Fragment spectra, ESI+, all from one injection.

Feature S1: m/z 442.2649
83.0487=0.094 C5H7O+
85.0278=1.000 C4H5O2+
93.0693=0.029
97.0278=0.074 C5H5O2+
111.0436=0.067 C6H7O2+
119.0484=0.039
127.0383=0.073 C6H7O3+
129.0540=0.470 C6H9O3+
137.0591=0.043 C8H9O2+
145.0488=0.087 C6H9O4+
147.0648=0.056 C6H11O4+
191.9434=0.027
Assignment: C19H40NO10+; most likely C19H36O10 as [M+NH4]+. No structure assigned. Likely class: Fatty Acyls. Confidence 0.99. tR 589 s.

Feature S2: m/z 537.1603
84.0224=0.028
121.0283=0.039
127.0386=0.034
137.8966=0.029
141.0543=0.085 C7H9O3+
149.0595=0.414 C9H9O2+
153.0544=1.000 C8H9O3+
177.0545=0.272 C10H9O3+
177.0688=0.038
195.0661=0.057
207.0663=0.049
219.0656=0.181
261.0764=0.060
326.9258=0.033
365.0874=0.038
451.2427=0.043
Assignment: C25H29O13+; most likely C25H28O13 as [M+H]+. No structure assigned. Confidence 0.93. tR 593 s.

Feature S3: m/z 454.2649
83.0487=0.105 C5H7O+
83.0850=0.030
85.0279=1.000 C4H5O2+
97.0281=0.058 C5H5O2+
111.0439=0.066 C6H7O2+
111.1164=0.193 C8H15+
127.0385=0.039
129.0541=0.503 C6H9O3+
129.1268=0.145 C8H17O+
147.0650=0.110 C6H11O4+
186.1530=0.028
197.9847=0.028
421.4186=0.031
Assignment: C20H40NO10+; most likely C20H36O10 as [M+NH4]+. No structure assigned. Likely class: Fatty Acyls. Confidence 0.99. tR 599 s.
Candidates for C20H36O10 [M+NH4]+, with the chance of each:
- C=CC(CCCCC)OC1OC(COC2OC(C)C(O)C(O)C2O)C(O)C(O)C1O 19%
- none of these 81%

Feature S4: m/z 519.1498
107.0483=0.048 C7H7O+
153.0549=0.059 C8H9O3+
211.1676=0.047
269.0799=0.080 C16H13O4+
271.0602=0.190
271.0959=1.000 C16H15O4+
281.0793=0.041 C17H13O4+
466.6832=0.046
478.3411=0.043
Assignment: Ion formula C25H27O12+; adduct and structure open. Confidence 0.97. tR 600 s.
Candidates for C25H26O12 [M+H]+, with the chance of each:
- 6'-Malonyl-3-Glu Medicarpin (NMR), COc1ccc2c(c1)OC1c3ccc(OC4OC(COC(=O)CC(=O)O)C(O)C(O)C4O)cc3OCC21 16%
- none of these 84%

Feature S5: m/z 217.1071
83.0487=0.551 C5H7O+
87.0438=0.072 C4H7O2+
101.0590=0.291 C5H9O2+
111.0435=0.802 C6H7O2+
113.0593=0.095 C6H9O2+
127.0749=0.160 C7H11O2+ loss of C3H6O3
129.0541=0.286 C6H9O3+ loss of C4H8O2
155.0698=1.000 C8H11O3+ loss of C2H6O2
159.0787=0.054
173.0802=0.282 C8H13O4+ loss of C2H4O
Assignment: C10H17O5+; most likely C10H16O5 as [M+H]+. No structure assigned. Confidence 0.87. tR 605 s.
Candidates, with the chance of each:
- Lactone G (AA-DEG), O=C1CCCCC(=O)OCCOCCO1 as [M+H]+ 30%
- bis(2-hydroxyethyl) hexanedioate, O=C(CCCCC(=O)OCCO)OCCO as [M+H-H2O]+ 14%
- none of these 56%

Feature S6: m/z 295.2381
81.0695=0.044 C6H9+
123.1162=0.588 C9H15+
156.1016=0.081 C8H14NO2+
194.1532=0.037
204.1386=0.026
222.1487=1.000 C13H20NO2+ loss of C4H11N
222.1741=0.035
295.2380=0.120 C17H31N2O2+ (precursor)
Assignment: C17H31N2O2+; most likely C17H30N2O2 as [M+H]+. No structure assigned. Confidence 0.99. tR 610 s.
Candidates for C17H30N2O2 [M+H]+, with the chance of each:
- CC1(C)CC(N2C(=O)CC(C(C)(C)C)C2=O)CC(C)(C)N1 7%
- CCC(C)C1CC(=O)N(C2CC(C)(C)NC(C)(C)C2)C1=O 5%
- CCCCC1CC(=O)N(C2CC(C)(C)NC(C)(C)C2)C1=O 4%
- CC(C)CC1CC(=O)N(C2CC(C)(C)NC(C)(C)C2)C1=O 3%
- none of these 81%

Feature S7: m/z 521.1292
147.0438=0.041 C9H7O2+
153.0180=0.311 C7H5O4+
171.0286=0.275 C7H7O5+
179.0336=0.028
273.0755=1.000 C15H13O5+
Assignment: Ion formula C24H25O13+; adduct and structure open. Confidence 1.00. tR 616 s.

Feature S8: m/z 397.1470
88.9196=0.038
98.1276=0.036
121.0283=0.148 C7H5O2+
127.0004=0.071 C3H4NaO4+
135.1160=0.062 C10H15+
202.1326=0.044
231.1348=0.071 C13H20NaO2+
249.1454=0.165 C13H22NaO3+
275.1262=0.062 C16H19O4+
293.1357=1.000 C14H22NaO5+
311.1459=0.249 C14H24NaO6+ loss of C3H2O3
337.0801=0.054
371.0905=0.117
397.1463=0.178 C17H26NaO9+ (precursor)
Assignment: Ion formula C17H26NaO9+; adduct and structure open. Possibly formed in the source. Confidence 1.00. tR 618 s.

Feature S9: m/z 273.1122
81.0332=0.056 C5H5O+
83.0487=0.500 C5H7O+
85.0280=0.131 C4H5O2+
97.0278=0.114 C5H5O2+
99.0436=0.065 C5H7O2+
109.0279=0.043 C6H5O2+
111.0436=0.163 C6H7O2+
147.0433=0.059 C9H7O2+
153.0176=0.287 C7H5O4+
161.0588=0.081 C10H9O2+
171.0289=0.075
175.0750=0.101 C11H11O2+ loss of C5H6O2
175.1105=0.048 C12H15O+ loss of C4H2O3
199.0746=0.037
203.0700=0.109 C12H11O3+ loss of C4H6O
203.1061=0.460 C13H15O2+ loss of C3H2O2
204.0759=0.040
217.0854=0.754 C13H13O3+ loss of C3H4O
217.1221=0.072 C14H17O2+ loss of C2O2
245.1168=1.000 C15H17O3+ loss of CO
250.7307=0.046
255.0638=0.074
Assignment: Ion formula C16H17O4+; adduct and structure open. Confidence 0.99. tR 619 s.

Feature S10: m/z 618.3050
99.0802=0.044 C6H11O+
109.1007=0.064 C8H13+
116.8786=0.040
130.0484=0.047
138.9177=0.038
139.1112=0.149 C9H15O+
148.8858=0.035
151.1113=0.591 C10H15O+
155.1064=0.052 C9H15O2+
159.1169=0.062 C12H15+
162.0213=0.291 C5H8NO3S+
162.1717=0.032
173.1168=0.097 C9H17O3+
177.0331=0.040
177.1268=0.156 C12H17O+
179.0479=0.425
184.1157=0.050 C10H18NS+
197.0935=0.038
231.0434=0.094
233.0586=0.219
245.0582=0.035
247.2051=0.046 C17H27O+
257.1897=0.055 C18H25O+
274.9004=0.034
275.2007=0.188
291.0639=0.057
293.2108=1.000 C18H29O3+
308.0899=0.050
368.2281=0.053
Assignment: C28H48N3O10S+; most likely C28H47N3O10S as [M+H]+. No structure assigned. Confidence 0.94. tR 620 s.
Candidates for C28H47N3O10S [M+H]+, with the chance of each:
- CCCCCC(=O)C=CC(SCC(NC(=O)CCC(N)C(=O)O)C(=O)NCC(=O)O)C(O)CCCCCCCC(=O)O (in silico) 13%
- CCCCCC(=O)CC(SCC(NC(=O)CCC(N)C(=O)O)C(=O)NCC(=O)O)C1OC1CCCCCCCC(=O)O (in silico) 3%
- none of these 84%

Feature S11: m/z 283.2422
81.0695=0.307 C6H9+
91.0540=0.121 C7H7+
93.0694=0.281 C7H9+
95.0851=0.362 C7H11+
105.0695=0.273 C8H9+
107.0850=0.296 C8H11+
109.1008=0.247 C8H13+
117.0695=0.078 C9H9+
119.0849=0.380 C9H11+
121.0281=0.168
121.1007=0.260 C9H13+
123.1163=0.164 C9H15+
131.0851=0.160 C10H11+
133.1006=0.368 C10H13+
135.1163=0.274 C10H15+
145.1007=0.250 C11H13+
147.1164=0.420 C11H15+
149.1321=0.215 C11H17+
157.1011=0.069 C12H13+
159.1162=0.354 C12H15+
161.1320=0.409 C12H17+
173.1321=0.314 C13H17+
175.1479=0.460 C13H19+
185.1325=0.086 C14H17+ loss of C7H14
187.1478=0.425 C14H19+ loss of C7H12
189.1633=1.000 C14H21+ loss of C7H10
199.1467=0.112 C15H19+ loss of C6H12
201.1635=0.425 C15H21+ loss of C6H10
213.1629=0.175 C16H21+ loss of C5H10
215.1794=0.076 C16H23+ loss of C5H8
227.0707=0.088
227.1792=0.167 C17H23+ loss of C4H8
240.0427=0.125
253.0489=0.224
255.0646=0.132
283.2419=0.712 C21H31+ (precursor)
Assignment: Ion formula C21H31+; adduct and structure open. Confidence 0.99. tR 623 s.
Candidates, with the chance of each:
- C=CC1CCC2C3C(O)CC4CC(O)CCC4(C)C3CCC12C as [M+H-2H2O]+ 23%
- C=CC1CCC2C3CCC4CC(O)CCC4(C)C3CC(O)C12C as [M+H-2H2O]+ 7%
- C=CC1CCC2C(=CC=C3CCCCC3=C)CCCC12C as [M+H]+ 5%
- none of these 65%

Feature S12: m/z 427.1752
87.0391=0.027
121.0280=0.049 C7H5O2+
257.1169=1.000 C16H17O3+
261.9875=0.030
267.0648=0.281 C16H11O4+
271.1340=0.051
294.1991=0.032
349.1442=0.047
377.1386=0.235
391.1544=0.117
395.1491=0.708
409.1661=0.147
Assignment: Ion formula C24H27O7+; adduct and structure open. Confidence 0.96. tR 625 s.
Candidates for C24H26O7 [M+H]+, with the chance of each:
- COC(=O)C1(CC=C(C)C)OC(C)(C)C2CC(=O)C=C3C(=O)c4c(O)cccc4OC321 14%
- none of these 86%

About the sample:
Organism: Sorghum bicolor
Mass spectrometer: Orbitrap Fusion
Preparation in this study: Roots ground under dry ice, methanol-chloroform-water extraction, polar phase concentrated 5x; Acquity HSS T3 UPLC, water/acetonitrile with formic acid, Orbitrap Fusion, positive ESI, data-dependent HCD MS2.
Run details: material: root; method: HSS T3 reversed-phase LC, positive ESI, Orbitrap Fusion; strain: accession PI56
Dataset: Sorghum Root Metabolomics
Accession: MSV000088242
